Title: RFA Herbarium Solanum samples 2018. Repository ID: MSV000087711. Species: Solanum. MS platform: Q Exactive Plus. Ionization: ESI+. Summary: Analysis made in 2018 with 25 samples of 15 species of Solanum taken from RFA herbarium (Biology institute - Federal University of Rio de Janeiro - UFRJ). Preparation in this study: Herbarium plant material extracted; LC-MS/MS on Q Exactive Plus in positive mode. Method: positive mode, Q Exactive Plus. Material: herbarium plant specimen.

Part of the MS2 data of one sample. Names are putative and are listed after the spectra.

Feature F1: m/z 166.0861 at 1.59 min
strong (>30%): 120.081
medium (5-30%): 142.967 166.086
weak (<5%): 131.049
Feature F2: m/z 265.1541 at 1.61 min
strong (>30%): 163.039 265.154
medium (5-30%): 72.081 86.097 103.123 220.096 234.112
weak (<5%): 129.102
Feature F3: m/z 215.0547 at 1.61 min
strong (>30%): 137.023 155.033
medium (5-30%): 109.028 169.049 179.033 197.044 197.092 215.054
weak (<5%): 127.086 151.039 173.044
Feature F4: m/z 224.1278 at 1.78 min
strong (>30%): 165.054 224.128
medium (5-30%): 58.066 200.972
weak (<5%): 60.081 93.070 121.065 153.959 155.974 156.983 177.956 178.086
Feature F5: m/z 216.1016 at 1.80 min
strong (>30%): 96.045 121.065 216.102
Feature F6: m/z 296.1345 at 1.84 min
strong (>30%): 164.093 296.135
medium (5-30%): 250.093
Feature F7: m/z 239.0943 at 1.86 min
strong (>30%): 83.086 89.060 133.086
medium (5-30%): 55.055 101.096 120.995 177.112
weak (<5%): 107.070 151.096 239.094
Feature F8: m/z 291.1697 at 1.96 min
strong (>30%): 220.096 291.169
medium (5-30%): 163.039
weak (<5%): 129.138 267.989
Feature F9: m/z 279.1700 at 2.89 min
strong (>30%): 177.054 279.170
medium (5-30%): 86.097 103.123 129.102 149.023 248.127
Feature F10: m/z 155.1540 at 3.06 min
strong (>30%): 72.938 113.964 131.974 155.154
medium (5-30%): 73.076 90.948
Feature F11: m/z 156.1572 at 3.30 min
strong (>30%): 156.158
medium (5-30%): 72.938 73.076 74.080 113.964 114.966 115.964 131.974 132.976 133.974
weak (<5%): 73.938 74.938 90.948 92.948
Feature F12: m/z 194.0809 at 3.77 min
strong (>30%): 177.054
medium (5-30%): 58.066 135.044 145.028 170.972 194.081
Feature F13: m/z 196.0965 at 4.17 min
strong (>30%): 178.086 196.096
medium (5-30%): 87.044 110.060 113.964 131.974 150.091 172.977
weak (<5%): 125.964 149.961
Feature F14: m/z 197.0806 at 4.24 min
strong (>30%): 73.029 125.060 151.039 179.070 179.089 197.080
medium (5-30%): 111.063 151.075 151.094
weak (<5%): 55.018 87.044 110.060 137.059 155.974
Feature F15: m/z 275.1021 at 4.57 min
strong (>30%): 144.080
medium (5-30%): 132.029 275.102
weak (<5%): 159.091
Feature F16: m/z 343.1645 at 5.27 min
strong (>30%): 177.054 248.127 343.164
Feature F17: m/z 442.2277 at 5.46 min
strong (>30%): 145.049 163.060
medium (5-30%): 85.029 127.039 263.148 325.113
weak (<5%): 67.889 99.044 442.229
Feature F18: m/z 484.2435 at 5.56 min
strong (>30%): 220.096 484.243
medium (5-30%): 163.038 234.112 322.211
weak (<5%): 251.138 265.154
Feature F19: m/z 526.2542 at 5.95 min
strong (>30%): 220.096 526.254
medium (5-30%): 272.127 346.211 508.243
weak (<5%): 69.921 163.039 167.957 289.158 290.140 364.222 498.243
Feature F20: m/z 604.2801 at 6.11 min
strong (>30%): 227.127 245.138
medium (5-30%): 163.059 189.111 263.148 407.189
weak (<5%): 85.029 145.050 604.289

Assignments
F1 (166.0861): Composition C9H12NO2+; not identified further.
Peak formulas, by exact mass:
- 166.086 C9H12NO2+ precursor
- 131.049 C9H7O+ (loss of H2O + NH3)
- 120.081 C8H10N+ (loss of CH2O2)
F2 (265.1541): C14H21N2O3+; most likely C14H20N2O3 as [M+H]+. No structure assigned.
Structure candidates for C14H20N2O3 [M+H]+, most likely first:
- CNCCCCNC(=O)C=Cc1ccc(O)c(O)c1 (in silico) 11%
- N-(5-aminopentyl)-3-(3,4-dihydroxyphenyl)prop-2-enamide, NCCCCCNC(=O)C=Cc1ccc(O)c(O)c1 (in silico) 9%
- not listed 80%
Peak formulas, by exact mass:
- 265.154 C14H21N2O3+ precursor
- 234.112 C13H16NO3+ (loss of CH5N)
- 220.096 C12H14NO3+ (loss of C2H7N)
- 163.039 C9H7O3+ (loss of C5H14N2)
- 129.102 C6H13N2O+ (loss of C8H8O2)
- 103.123 C5H15N2+ (loss of C9H6O3)
- 86.097 C5H12N+ (loss of C9H9NO3)
- 72.081 C4H10N+ (loss of C10H11NO3)
F3 (215.0547): C9H11O6+; most likely C9H10O6 as [M+H]+. No structure assigned.
Structure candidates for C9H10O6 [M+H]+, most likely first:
- 2-(3-hydroxy-5-oxo-4-propanoyl-2H-furan-2-yl)acetic acid, CCC(=O)C1=C(O)C(CC(=O)O)OC1=O 6%
- 4-(carboxymethyl)cyclopentene-1,3-dicarboxylic acid, O=C(O)CC1CC(C(=O)O)=CC1C(=O)O 5%
- O=C(O)CCC1=CC(CC(=O)O)OC1=O (in silico) 4%
- not listed 85%
Peak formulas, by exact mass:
- 215.054 C9H11O6+ precursor
- 197.044 C9H9O5+ (loss of H2O)
- 179.033 C9H7O4+ (loss of 2 H2O)
- 173.044 C7H9O5+ (loss of C2H2O)
- 169.049 C8H9O4+ (loss of CH2O2)
- 155.033 C7H7O4+ (loss of C2H4O2)
- 151.039 C8H7O3+ (loss of CH2O2 + H2O)
- 137.023 C7H5O3+ (loss of C2H6O3)
- 109.028 C6H5O2+ (loss of C3H6O4)
F4 (224.1278): Composition C12H18NO3+; not identified further.
Peak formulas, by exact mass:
- 224.128 C12H18NO3+ precursor
- 178.086 C10H12NO2+ (loss of C2H6O)
- 165.054 C9H9O3+ (loss of C3H9N)
- 121.065 C8H9O+ (loss of C4H9NO2)
- 93.070 C7H9+ (loss of C5H9NO3)
- 60.081 C3H10N+ (loss of C9H8O3)
- 58.066 C3H8N+ (loss of C9H10O3)
F5 (216.1016): Tentative composition C13H14NO2+.
Peak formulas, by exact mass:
- 216.102 C13H14NO2+ precursor
- 121.065 C8H9O+ (loss of C5H5NO)
- 96.045 C5H6NO+ (loss of C8H8O)
F6 (296.1345): C12H18N5O4+; most likely C12H17N5O4 as [M+H]+. No structure assigned.
Structure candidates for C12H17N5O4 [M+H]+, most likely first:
- N6,N6-Dimethyladenosine, CN(C)c1ncnc2c1ncn2C1OC(CO)C(O)C1O 49%
- n6-ethyladenosine, CCNc1ncnc2c1ncn2C1OC(CO)C(O)C1O 6%
- CNc1nc(C)nc2c1ncn2C1OC(CO)C(O)C1O 3%
- not listed 42%
Peak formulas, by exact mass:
- 296.135 C12H18N5O4+ precursor
- 250.093 C10H12N5O3+ (loss of C2H6O)
- 164.093 C7H10N5+ (loss of C5H8O4)
F7 (239.0943): C9H19O5S+; most likely C9H18O5S as [M+H]+. No structure assigned.
Peak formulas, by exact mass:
- 239.094 C9H19O5S+ precursor
- 177.112 C8H17O4+ (loss of CH2OS)
- 133.086 C6H13O3+ (loss of C3H6O2S)
- 120.995 C3H5O3S+ (loss of C6H14O2)
- 101.096 C6H13O+ (loss of C3H6O4S)
- 89.060 C4H9O2+ (loss of C5H10O3S)
- 83.086 C6H11+ (loss of C3H8O5S)
- 55.055 C4H7+ (loss of C5H12O5S)
F8 (291.1697): C16H23N2O3+; most likely C16H22N2O3 as [M+H]+. No structure assigned.
Structure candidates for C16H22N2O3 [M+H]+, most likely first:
- O=C(C=Cc1ccc(O)c(O)c1)NCCCN1CCCC1 (in silico) 20%
- not listed 80%
Peak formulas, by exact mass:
- 291.169 C16H23N2O3+ precursor
- 220.096 C12H14NO3+ (loss of C4H9N)
- 163.039 C9H7O3+ (loss of C7H16N2)
- 129.138 C7H17N2+ (loss of C9H6O3)
F9 (279.1700): C15H23N2O3+; most likely C15H22N2O3 as [M+H]+. No structure assigned.
Structure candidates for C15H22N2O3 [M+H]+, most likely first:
- Feruloylcadaverine, COc1cc(C=CC(=O)NCCCCCN)ccc1O 26%
- CNCCCCNC(=O)C=Cc1ccc(O)c(OC)c1 (in silico) 10%
- not listed 64%
Peak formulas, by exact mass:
- 279.170 C15H23N2O3+ precursor
- 248.127 C14H18NO3+ (loss of CH5N)
- 177.054 C10H9O3+ (loss of C5H14N2)
- 149.023 C8H5O3+ (loss of C7H18N2)
- 129.102 C6H13N2O+ (loss of C9H10O2)
- 103.123 C5H15N2+ (loss of C10H8O3)
- 86.097 C5H12N+ (loss of C10H11NO3)
F10 (155.1540): Unknown.
F11 (156.1572): No confident match or formula.
F12 (194.0809): Composition C10H12NO3+; not identified further. Likely class: Cinnamic acids and derivatives.
Peak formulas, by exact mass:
- 194.081 C10H12NO3+ precursor
- 177.054 C10H9O3+ (loss of NH3)
- 145.028 C9H5O2+ (loss of CH7NO)
- 135.044 C8H7O2+ (loss of C2H5NO)
- 58.066 C3H8N+ (loss of C7H4O3)
F13 (196.0965): Composition C10H14NO3+; not identified further.
Peak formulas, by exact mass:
- 196.096 C10H14NO3+ precursor
- 178.086 C10H12NO2+ (loss of H2O)
- 150.091 C9H12NO+ (loss of CH2O2)
- 110.060 C6H8NO+ (loss of C4H6O2)
- 87.044 C4H7O2+ (loss of C6H7NO)
F14 (197.0806): C10H13O4+; most likely C10H12O4 as [M+H]+. No structure assigned.
Structure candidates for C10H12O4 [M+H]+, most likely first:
- beta-Hydroxypropiovanillone, COc1cc(C(=O)CCO)ccc1O 12%
- not listed 88%
Peak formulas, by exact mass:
- 197.080 C10H13O4+ precursor
- 179.070 C10H11O3+ (loss of H2O)
- 151.075 C9H11O2+ (loss of CH2O2)
- 151.039 C8H7O3+ (loss of C2H6O)
- 125.060 C7H9O2+ (loss of C3H4O2)
- 73.029 C3H5O2+ (loss of C7H8O2)
F15 (275.1021): C14H15N2O4+; most likely C14H14N2O4 as [M+H]+. No structure assigned.
Structure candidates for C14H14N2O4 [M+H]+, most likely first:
- O=C(O)CN1Cc2[nH]c3ccccc3c2CC1C(=O)O (in silico) 12%
- CC1(C(=O)O)NC(C(=O)O)Cc2c1[nH]c1ccccc21 5%
- not listed 83%
Peak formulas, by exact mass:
- 275.102 C14H15N2O4+ precursor
- 159.091 C10H11N2+ (loss of C4H4O4)
- 144.080 C10H10N+ (loss of C4H5NO4)
- 132.029 C4H6NO4+ (loss of C10H9N)
F16 (343.1645): C19H23N2O4+; most likely C19H22N2O4 as [M+H]+. No structure assigned.
Peak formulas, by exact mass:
- 343.164 C19H23N2O4+ precursor
- 248.127 C14H18NO3+ (loss of C5H5NO)
- 177.054 C10H9O3+ (loss of C9H14N2O)
F17 (442.2277): C18H36NO11+; most likely C18H32O11 as [M+NH4]+. No structure assigned. Likely class: Fatty Acyls.
Peak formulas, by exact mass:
- 442.229 C18H36NO11+ precursor
- 325.113 C12H21O10+ (loss of C6H15NO)
- 263.148 C12H23O6+ (loss of C6H13NO5)
- 163.060 C6H11O5+
- 145.049 C6H9O4+
- 127.039 C6H7O3+
- 85.029 C4H5O2+
F18 (484.2435): C26H34N3O6+; most likely C26H33N3O6 as [M+H]+. No structure assigned. Likely class: Cinnamic acids and derivatives.
Structure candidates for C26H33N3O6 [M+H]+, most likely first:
- CN(CCCCNC(=O)C=Cc1ccc(O)c(O)c1)CCCNC(=O)C=Cc1ccc(O)c(O)c1 (in silico) 18%
- not listed 82%
Peak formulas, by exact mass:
- 484.243 C26H34N3O6+ precursor
- 322.211 C17H28N3O3+ (loss of C9H6O3)
- 234.112 C13H16NO3+
- 220.096 C12H14NO3+
- 163.038 C9H7O3+
F19 (526.2542): Composition C28H36N3O7+; not identified further.
Peak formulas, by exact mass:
- 526.254 C28H36N3O7+ precursor
- 508.243 C28H34N3O6+ (loss of H2O)
- 364.222 C19H30N3O4+ (loss of C9H6O3)
- 272.127 C16H18NO3+
- 220.096 C12H14NO3+
- 163.039 C9H7O3+
F20 (604.2801): C24H46NO16+; most likely C24H42O16 as [M+NH4]+. No structure assigned.
Peak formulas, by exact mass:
- 263.148 C12H23O6+
- 245.138 C12H21O5+
- 227.127 C12H19O4+
- 189.111 C9H17O4+
- 163.059 C6H11O5+
- 145.050 C6H9O4+
- 85.029 C4H5O2+
